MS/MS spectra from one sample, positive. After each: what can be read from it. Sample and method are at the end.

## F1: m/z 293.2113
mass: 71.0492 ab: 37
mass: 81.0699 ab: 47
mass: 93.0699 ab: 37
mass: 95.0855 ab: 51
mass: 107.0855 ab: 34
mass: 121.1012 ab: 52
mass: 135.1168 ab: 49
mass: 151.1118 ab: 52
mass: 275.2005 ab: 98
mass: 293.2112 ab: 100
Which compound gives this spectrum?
The ion is C18H29O3+. It comes off at 321 s.
Peaks:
  m/z 71.0492 C4H7O+
  m/z 81.0699 C6H9+
  m/z 93.0699 C7H9+
  m/z 95.0855 C7H11+
  m/z 107.0855 C8H11+
  m/z 135.1168 C10H15+
  m/z 151.1118 C10H15O+
  m/z 275.2005 C18H27O2+ (H2O lost)
  m/z 293.2112 C18H29O3+ precursor

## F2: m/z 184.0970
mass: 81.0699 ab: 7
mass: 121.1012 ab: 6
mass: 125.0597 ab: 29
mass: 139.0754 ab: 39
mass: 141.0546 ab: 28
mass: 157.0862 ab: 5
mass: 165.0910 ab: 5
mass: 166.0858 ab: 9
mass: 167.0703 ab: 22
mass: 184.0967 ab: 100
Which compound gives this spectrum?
The ion is C9H14NO3+. It comes off at 321 s.
Peaks:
  m/z 81.0699 C6H9+
  m/z 125.0597 C7H9O2+ (C2H5NO lost)
  m/z 139.0754 C8H11O2+ (CH3NO lost)
  m/z 141.0546 C7H9O3+ (C2H5N lost)
  m/z 157.0862 C8H13O3+ (HCN lost)
  m/z 166.0858 C9H12NO2+ (H2O lost)
  m/z 167.0703 C9H11O3+ (NH3 lost)
  m/z 184.0967 C9H14NO3+ precursor

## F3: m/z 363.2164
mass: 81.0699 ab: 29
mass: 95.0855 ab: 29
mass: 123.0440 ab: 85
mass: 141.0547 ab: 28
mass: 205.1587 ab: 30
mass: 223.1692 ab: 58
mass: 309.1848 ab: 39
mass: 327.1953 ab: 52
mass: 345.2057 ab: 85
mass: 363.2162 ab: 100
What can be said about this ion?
The ion is C21H31O5+. Likely class: Prenol lipids. It comes off at 321 s.
Peaks:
  m/z 81.0699 C6H9+
  m/z 95.0855 C7H11+
  m/z 123.0440 C7H7O2+
  m/z 141.0547 C7H9O3+
  m/z 205.1587 C14H21O+
  m/z 223.1692 C14H23O2+
  m/z 309.1848 C21H25O2+ (3 H2O lost)
  m/z 327.1953 C21H27O3+ (2 H2O lost)
  m/z 345.2057 C21H29O4+ (H2O lost)
  m/z 363.2162 C21H31O5+ precursor

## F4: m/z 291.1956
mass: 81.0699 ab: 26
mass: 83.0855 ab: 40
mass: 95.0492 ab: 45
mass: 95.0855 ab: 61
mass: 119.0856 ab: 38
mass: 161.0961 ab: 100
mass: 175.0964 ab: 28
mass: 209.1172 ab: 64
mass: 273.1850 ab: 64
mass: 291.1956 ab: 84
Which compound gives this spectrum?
The ion is C18H27O3+. It comes off at 322 s.
Peaks:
  m/z 81.0699 C6H9+
  m/z 83.0855 C6H11+
  m/z 95.0492 C6H7O+
  m/z 95.0855 C7H11+
  m/z 119.0856 C9H11+
  m/z 161.0961 C11H13O+
  m/z 209.1172 C12H17O3+ (C6H10 lost)
  m/z 273.1850 C18H25O2+ (H2O lost)
  m/z 291.1956 C18H27O3+ precursor

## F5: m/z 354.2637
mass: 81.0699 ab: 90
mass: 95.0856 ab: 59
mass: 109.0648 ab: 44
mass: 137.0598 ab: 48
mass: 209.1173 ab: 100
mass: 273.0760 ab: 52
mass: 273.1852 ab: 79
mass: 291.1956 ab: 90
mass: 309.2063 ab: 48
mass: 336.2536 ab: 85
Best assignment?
The ion is C20H36NO4+. It comes off at 323 s.
Peaks:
  m/z 81.0699 C6H9+
  m/z 95.0856 C7H11+
  m/z 109.0648 C7H9O+
  m/z 137.0598 C8H9O2+
  m/z 209.1173 C12H17O3+
  m/z 273.1852 C18H25O2+ (C2H11NO2 lost)
  m/z 291.1956 C18H27O3+ (C2H9NO lost)
  m/z 309.2063 C18H29O4+ (C2H7N lost)
  m/z 336.2536 C20H34NO3+ (H2O lost)

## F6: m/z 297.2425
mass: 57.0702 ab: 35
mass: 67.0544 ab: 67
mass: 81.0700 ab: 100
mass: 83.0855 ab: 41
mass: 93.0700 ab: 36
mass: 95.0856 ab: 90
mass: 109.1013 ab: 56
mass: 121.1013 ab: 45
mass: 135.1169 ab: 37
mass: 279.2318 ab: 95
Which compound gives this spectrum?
The ion is C18H33O3+. It comes off at 326 s.
Peaks:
  m/z 57.0702 C4H9+
  m/z 67.0544 C5H7+
  m/z 81.0700 C6H9+
  m/z 83.0855 C6H11+
  m/z 93.0700 C7H9+
  m/z 95.0856 C7H11+
  m/z 109.1013 C8H13+
  m/z 135.1169 C10H15+
  m/z 279.2318 C18H31O2+ (H2O lost)

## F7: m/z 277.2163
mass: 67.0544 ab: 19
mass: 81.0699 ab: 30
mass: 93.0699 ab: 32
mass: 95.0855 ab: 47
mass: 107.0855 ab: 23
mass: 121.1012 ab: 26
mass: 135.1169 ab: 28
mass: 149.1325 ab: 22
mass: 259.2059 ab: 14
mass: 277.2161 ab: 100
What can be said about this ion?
The ion is C18H29O2+. It comes off at 327 s.
Peaks:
  m/z 67.0544 C5H7+
  m/z 81.0699 C6H9+
  m/z 93.0699 C7H9+
  m/z 95.0855 C7H11+
  m/z 107.0855 C8H11+
  m/z 135.1169 C10H15+
  m/z 149.1325 C11H17+
  m/z 259.2059 C18H27O+ (H2O lost)
  m/z 277.2161 C18H29O2+ precursor

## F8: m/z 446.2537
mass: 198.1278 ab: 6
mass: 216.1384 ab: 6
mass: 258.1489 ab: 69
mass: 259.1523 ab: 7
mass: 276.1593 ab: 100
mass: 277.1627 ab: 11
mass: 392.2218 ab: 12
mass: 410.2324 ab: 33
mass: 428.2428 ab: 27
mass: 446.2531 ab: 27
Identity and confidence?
Best ion formula, uncertain: C25H36NO6+. It comes off at 329 s.
Peaks:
  m/z 198.1278 C14H16N+
  m/z 216.1384 C14H18NO+
  m/z 258.1489 C16H20NO2+
  m/z 276.1593 C16H22NO3+
  m/z 392.2218 C25H30NO3+ (3 H2O lost)
  m/z 410.2324 C25H32NO4+ (2 H2O lost)
  m/z 428.2428 C25H34NO5+ (H2O lost)
  m/z 446.2531 C25H36NO6+ precursor

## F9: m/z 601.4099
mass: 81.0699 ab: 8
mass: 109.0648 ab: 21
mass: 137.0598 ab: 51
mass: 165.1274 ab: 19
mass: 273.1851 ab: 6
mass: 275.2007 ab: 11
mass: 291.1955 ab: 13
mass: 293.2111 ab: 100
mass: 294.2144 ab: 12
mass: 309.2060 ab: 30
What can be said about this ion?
Best ion formula, uncertain: C36H57O7+. It comes off at 329 s.
Peaks:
  m/z 81.0699 C6H9+
  m/z 109.0648 C7H9O+
  m/z 137.0598 C8H9O2+
  m/z 165.1274 C11H17O+
  m/z 273.1851 C18H25O2+
  m/z 275.2007 C18H27O2+
  m/z 291.1955 C18H27O3+
  m/z 293.2111 C18H29O3+
  m/z 309.2060 C18H29O4+

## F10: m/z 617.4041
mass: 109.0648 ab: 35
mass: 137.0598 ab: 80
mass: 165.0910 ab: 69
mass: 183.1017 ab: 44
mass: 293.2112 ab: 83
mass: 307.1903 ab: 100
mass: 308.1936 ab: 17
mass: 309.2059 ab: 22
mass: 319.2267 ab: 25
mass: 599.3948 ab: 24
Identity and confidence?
Formula C36H56O8 ([M+H]+), rings plus double bonds: 9. No structure assigned. It comes off at 330 s.
Peaks:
  m/z 109.0648 C7H9O+
  m/z 137.0598 C8H9O2+
  m/z 165.0910 C10H13O2+
  m/z 183.1017 C10H15O3+
  m/z 293.2112 C18H29O3+
  m/z 307.1903 C18H27O4+
  m/z 309.2059 C18H29O4+
  m/z 319.2267 C20H31O3+
  m/z 599.3948 C36H55O7+ (H2O lost)

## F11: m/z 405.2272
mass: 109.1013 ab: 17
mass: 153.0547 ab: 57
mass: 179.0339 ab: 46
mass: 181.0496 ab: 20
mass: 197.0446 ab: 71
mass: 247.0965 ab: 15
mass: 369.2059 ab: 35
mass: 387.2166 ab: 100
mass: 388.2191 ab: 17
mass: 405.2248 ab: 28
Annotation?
The ion is C23H33O6+. It comes off at 330 s.
Peaks:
  m/z 109.1013 C8H13+
  m/z 153.0547 C8H9O3+
  m/z 179.0339 C9H7O4+
  m/z 181.0496 C9H9O4+
  m/z 197.0446 C9H9O5+
  m/z 247.0965 C14H15O4+
  m/z 369.2059 C23H29O4+ (2 H2O lost)
  m/z 387.2166 C23H31O5+ (H2O lost)
  m/z 405.2248 C23H33O6+ precursor

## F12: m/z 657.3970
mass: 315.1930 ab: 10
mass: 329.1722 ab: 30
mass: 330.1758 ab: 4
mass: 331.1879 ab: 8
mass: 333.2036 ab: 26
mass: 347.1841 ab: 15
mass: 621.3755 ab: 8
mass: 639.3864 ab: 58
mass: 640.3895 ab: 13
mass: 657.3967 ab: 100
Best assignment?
C36H58NaO9+; most likely C36H58O9 as [M+Na]+. No structure assigned. It comes off at 331 s.
Peaks:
  m/z 315.1930 C18H28NaO3+
  m/z 329.1722 C18H26NaO4+
  m/z 331.1879 C18H28NaO4+
  m/z 333.2036 C18H30NaO4+
  m/z 639.3864 C36H56NaO8+ (H2O lost)
  m/z 657.3967 C36H58NaO9+ precursor

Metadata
Organism or sample type: Alternaria
Instrument: Q Exactive
Preparation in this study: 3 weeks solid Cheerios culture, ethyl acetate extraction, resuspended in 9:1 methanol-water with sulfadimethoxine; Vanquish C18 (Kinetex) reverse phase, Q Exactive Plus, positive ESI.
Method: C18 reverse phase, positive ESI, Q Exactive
Material: fungal culture extract
Extract: ethyl acetate
Time: 3 weeks
Dataset: Chemical and Genetic Fungal Diversity
MassIVE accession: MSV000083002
